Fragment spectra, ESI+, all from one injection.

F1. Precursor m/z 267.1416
• 249.1301, 100 C15H21OS+ (loss of H2O)
• 267.1386, 49 C15H23O2S+ (precursor)
• 193.0682, 48 C11H13OS+ (loss of C4H10O)
• 99.0440, 41 C5H7O2+ (loss of C10H16S)
• 191.1063, 40 C12H15O2+ (loss of C3H8S)
• 121.1011, 36
• 231.1385, 36 C15H19O2+ (loss of H4S)
• 189.1274, 25 C13H17O+ (loss of C2H6OS)
• 101.0597, 24 C5H9O2+ (loss of C10H14S)
• 249.1489, 22
• 93.0699, 22 C7H9+ (loss of C8H14O2S)
• 171.1168, 21 C13H15+ (loss of C2H8O2S)
• 107.0855, 18 C8H11+ (loss of C7H12O2S)
• 145.1012, 18
• 216.1509, 18 C15H20O+•
• 123.0804, 17
• 85.0649, 17 C5H9O+ (loss of C10H14OS)
• 209.1171, 16
• 149.0961, 16
• 119.0855, 16 C9H11+ (loss of C6H12O2S)
• 207.1377, 16 C13H19O2+ (loss of C2H4S)
• 109.0648, 16 C7H9O+ (loss of C8H14OS)
• 200.1559, 15 C15H20+•
• 173.0961, 14 C12H13O+ (loss of C3H10OS)
• 95.0855, 14 C7H11+ (loss of C8H12O2S)
• 213.1635, 13
• 185.1323, 13 C14H17+ (loss of CH6O2S)
• 105.0698, 13 C8H9+ (loss of C7H14O2S)
• 249.1845, 12
• 205.1220, 12 C13H17O2+ (loss of C2H6S)
• 81.0700, 12 C6H9+ (loss of C9H14O2S)
• 147.1168, 12 C11H15+ (loss of C4H8O2S)
• 133.1011, 12
• 177.0735, 12 C11H13S+ (loss of C4H10O2)
• 193.1043, 12 C12H17S+ (loss of C3H6O2)
• 131.0855, 11 C10H11+ (loss of C5H12O2S)
Result: Tentative composition C15H23O2S+. Confidence 0.88. Retention time: 7.5 min.

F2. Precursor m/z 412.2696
• 183.1017, 100 C10H15O3+
• 99.0441, 82 C5H7O2+
• 165.0911, 68
• 169.0862, 61 C9H13O3+
• 95.0492, 61 C6H7O+
• 167.1068, 61
• 151.0755, 61 C9H11O2+
• 125.0597, 58
• 153.0911, 57
• 211.1327, 54 C12H19O3+
• 109.0648, 54 C7H9O+
• 123.0804, 46
• 95.0856, 41 C7H11+
• 141.0910, 38 C8H13O2+
• 379.2115, 37
• 85.0649, 36 C5H9O+
• 139.0754, 36
• 107.0855, 35 C8H11+
• 127.0754, 35
• 149.0962, 35
• 133.1012, 33
• 111.0805, 32 C7H11O+
• 151.1118, 32 C10H15O+
• 135.0805, 32
• 93.0699, 32 C7H9+
• 209.1171, 31 C12H17O3+
• 361.2385, 31
• 119.0856, 28 C9H11+
• 179.1067, 28 C11H15O2+
• 361.2005, 28
• 121.1012, 28
• 195.1016, 28 C11H15O3+
• 125.0961, 27
• 193.1223, 27 C12H17O2+
• 205.1226, 25 C13H17O2+
• 97.0648, 25 C6H9O+
Result: Likely formula C22H34O6 ([M+NH4]+, ion C22H38NO6+). Confidence 0.93. Retention time: 7.5 min.

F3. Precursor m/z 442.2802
• 183.1016, 100 C10H15O3+
• 225.1484, 65 C13H21O3+
• 167.1067, 52
• 99.0441, 48 C5H7O2+
• 165.0911, 48
• 125.0597, 37
• 109.0648, 36 C7H9O+
• 97.0648, 36 C6H9O+
• 389.2309, 34
• 123.0804, 31
• 149.0961, 30
• 151.0755, 27 C9H11O2+
• 407.2417, 27 C23H35O6+ (loss of H2O + NH3)
• 95.0492, 27 C6H7O+
• 153.0911, 26
• 207.1379, 26 C13H19O2+
• 85.0649, 25 C5H9O+
• 139.0753, 24
• 107.0855, 23 C8H11+
• 95.0855, 23 C7H11+
• 111.0804, 21 C7H11O+
• 93.0699, 21 C7H9+
• 121.1012, 21
• 127.0753, 21
• 223.1327, 21 C13H19O3+
• 209.1169, 20 C12H17O3+
• 141.0909, 19 C8H13O2+
• 135.0804, 19
• 125.0961, 18
• 371.2207, 18 C23H31O4+ (loss of H9NO3)
• 119.0855, 18 C9H11+
• 205.1224, 18 C13H17O2+
• 175.1118, 17 C12H15O+
• 179.1068, 16 C11H15O2+
• 133.1012, 16
• 169.0863, 16 C9H13O3+
Result: Likely formula C23H36O7 ([M+NH4]+, ion C23H40NO7+). Confidence 0.94. Retention time: 7.6 min.

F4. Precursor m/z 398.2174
• 363.1799, 100 C20H27O6+ (loss of H2O + NH3)
• 99.0440, 90 C5H7O2+
• 345.1695, 48 C20H25O5+ (loss of 2 H2O + NH3)
• 183.1017, 42 C10H15O3+
• 265.1434, 41 C15H21O4+ (loss of C5H11NO3)
• 165.0911, 32
• 109.0648, 28 C7H9O+
• 167.1067, 27
• 135.0804, 26
• 363.2181, 23
• 327.1590, 23 C20H23O4+ (loss of H9NO3)
• 181.0860, 22 C10H13O3+
• 153.0910, 20
• 95.0491, 20 C6H7O+
• 381.1904, 18 C20H29O7+ (loss of NH3)
• 345.2069, 18
• 139.0753, 18
• 123.0804, 17
• 149.0961, 17
• 179.1067, 16 C11H15O2+
• 125.0597, 15
• 95.0855, 15 C7H11+
• 107.0855, 14 C8H11+
• 219.1017, 14 C13H15O3+ (loss of C7H17NO4)
• 247.1328, 14 C15H19O3+ (loss of C5H13NO4)
• 209.1168, 14 C12H17O3+ (loss of C8H15NO4)
• 137.0961, 14
• 93.0699, 13 C7H9+
• 151.0754, 13 C9H11O2+
• 111.0804, 13 C7H11O+
• 133.1012, 13
• 221.1170, 12 C13H17O3+ (loss of C7H15NO4)
• 195.1015, 12 C11H15O3+
• 205.1223, 12 C13H17O2+ (loss of C7H15NO5)
• 85.0649, 12 C5H9O+
• 127.0753, 11
Result: Likely formula C20H28O7 ([M+NH4]+, ion C20H32NO7+). Confidence 0.99. Retention time: 7.7 min.

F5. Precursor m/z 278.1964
• 99.0441, 100 C5H7O2+ (loss of C8H21NO3)
• 143.0703, 93 C7H11O3+ (loss of C6H17NO2)
• 89.0598, 15 C4H9O2+ (loss of C9H19NO3)
• 163.1329, 15 C8H19O3+ (loss of C5H9NO2)
• 145.1223, 12 C8H17O2+ (loss of C5H11NO3)
• 107.0703, 5 C4H11O3+ (loss of C9H17NO2)
Result: Likely formula C13H24O5 ([M+NH4]+, ion C13H28NO5+). Confidence 0.99. Retention time: 7.7 min.
Structure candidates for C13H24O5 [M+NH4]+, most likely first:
- 2-(2-butoxyethoxy)ethyl 4-oxopentanoate, CCCCOCCOCCOC(=O)CCC(C)=O (0.40)
- not listed (0.60)

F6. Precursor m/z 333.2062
• 99.0441, 100 C5H7O2+
• 315.1968, 78
• 333.2074, 64 C20H29O4+ (precursor)
• 109.0648, 61 C7H9O+
• 135.0804, 56
• 85.0649, 55 C5H9O+
• 107.0855, 51 C8H11+
• 123.0804, 51
• 149.0962, 49
• 95.0855, 46 C7H11+
• 145.1012, 45
• 93.0699, 43 C7H9+
• 297.1862, 43 C20H25O2+ (loss of 2 H2O)
• 133.1012, 41
• 205.1224, 39 C13H17O2+ (loss of C7H12O2)
• 165.0911, 39
• 119.0855, 39 C9H11+
• 315.1601, 38
• 159.1169, 37 C12H15+ (loss of C8H14O4)
• 187.1118, 37 C13H15O+ (loss of C7H14O3)
• 105.0699, 35 C8H9+
• 121.0648, 34
• 121.1012, 33
• 151.1118, 33 C10H15O+ (loss of C10H14O3)
• 175.1118, 33 C12H15O+ (loss of C8H14O3)
• 151.0755, 33 C9H11O2+ (loss of C11H18O2)
• 81.0700, 32 C6H9+
• 157.1012, 31 C12H13+ (loss of C8H16O4)
• 95.0492, 31 C6H7O+
• 131.0855, 31 C10H11+
• 137.0961, 27
• 161.0963, 27 C11H13O+ (loss of C9H16O3)
• 171.1169, 27 C13H15+ (loss of C7H14O4)
• 257.1539, 27 C17H21O2+ (loss of C3H8O2)
• 125.0598, 26
• 147.1169, 25 C11H15+ (loss of C9H14O4)
Result: The ion is C20H29O4+. Confidence 1.00. Retention time: 7.7 min.

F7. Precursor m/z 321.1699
• 303.1592, 100 C18H23O4+ (loss of H2O)
• 205.1224, 45 C13H17O2+ (loss of C5H8O3)
• 285.1487, 30 C18H21O3+ (loss of 2 H2O)
• 99.0441, 30 C5H7O2+
• 321.1688, 30 C18H25O5+ (precursor)
• 109.0648, 29 C7H9O+
• 95.0855, 28 C7H11+
• 107.0855, 26 C8H11+
• 145.1012, 25
• 93.0699, 24 C7H9+
• 121.0648, 23
• 85.0649, 20 C5H9O+
• 133.1012, 20
• 149.0962, 20
• 135.0804, 19
• 165.0910, 19
• 95.0492, 19 C6H7O+
• 303.1953, 19
• 123.0804, 18
• 175.1119, 17 C12H15O+ (loss of C6H10O4)
• 147.1169, 17 C11H15+ (loss of C7H10O5)
• 159.1169, 17 C12H15+ (loss of C6H10O5)
• 119.0855, 17 C9H11+
• 191.1067, 17 C12H15O2+ (loss of C6H10O3)
• 111.0804, 16 C7H11O+
• 121.1012, 16
• 101.0597, 16 C5H9O2+
• 177.1275, 15 C12H17O+ (loss of C6H8O4)
• 105.0699, 15 C8H9+
• 177.0911, 15 C11H13O2+ (loss of C7H12O3)
• 159.0806, 14 C11H11O+ (loss of C7H14O4)
• 161.0961, 14 C11H13O+ (loss of C7H12O4)
• 163.1118, 14 C11H15O+ (loss of C7H10O4)
• 81.0700, 14 C6H9+
• 257.1538, 13 C17H21O2+ (loss of CH2O2 + H2O)
• 131.0856, 13 C10H11+ (loss of C8H14O5)
Result: Likely formula C18H24O5 ([M+H]+, ion C18H25O5+). Confidence 0.71. Retention time: 7.7 min.
Structure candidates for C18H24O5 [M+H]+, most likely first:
- CC(=CC(=O)O)C=C(C)CC(C)C=CCCC1OC(=O)C1C=O (in silico) (0.12)
- CC(C=CC(=O)O)=CC(C)C1OC2(C)OC(C=CC23CO3)C1C (0.08)
- not listed (0.80)

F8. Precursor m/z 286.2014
• 125.0961, 100
• 269.1747, 45 C15H25O4+ (loss of NH3)
• 251.1642, 10 C15H23O3+ (loss of H2O + NH3)
• 113.0961, 5 C7H13O+ (loss of C8H15NO3)
• 233.1536, 5 C15H21O2+ (loss of 2 H2O + NH3)
Result: The ion is C15H28NO4+. Confidence 1.00. Retention time: 7.7 min.

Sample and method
Source given for the study: environmental samples
Instrument: Q Exactive
Preparation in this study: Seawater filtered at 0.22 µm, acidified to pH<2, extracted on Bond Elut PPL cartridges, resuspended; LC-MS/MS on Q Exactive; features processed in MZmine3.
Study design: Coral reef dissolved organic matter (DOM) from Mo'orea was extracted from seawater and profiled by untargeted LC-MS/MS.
Setting: coral reef, Mo'orea
Method: Q Exactive LC-MS/MS, PPL extract
Material: seawater DOM (PPL extract)
Project: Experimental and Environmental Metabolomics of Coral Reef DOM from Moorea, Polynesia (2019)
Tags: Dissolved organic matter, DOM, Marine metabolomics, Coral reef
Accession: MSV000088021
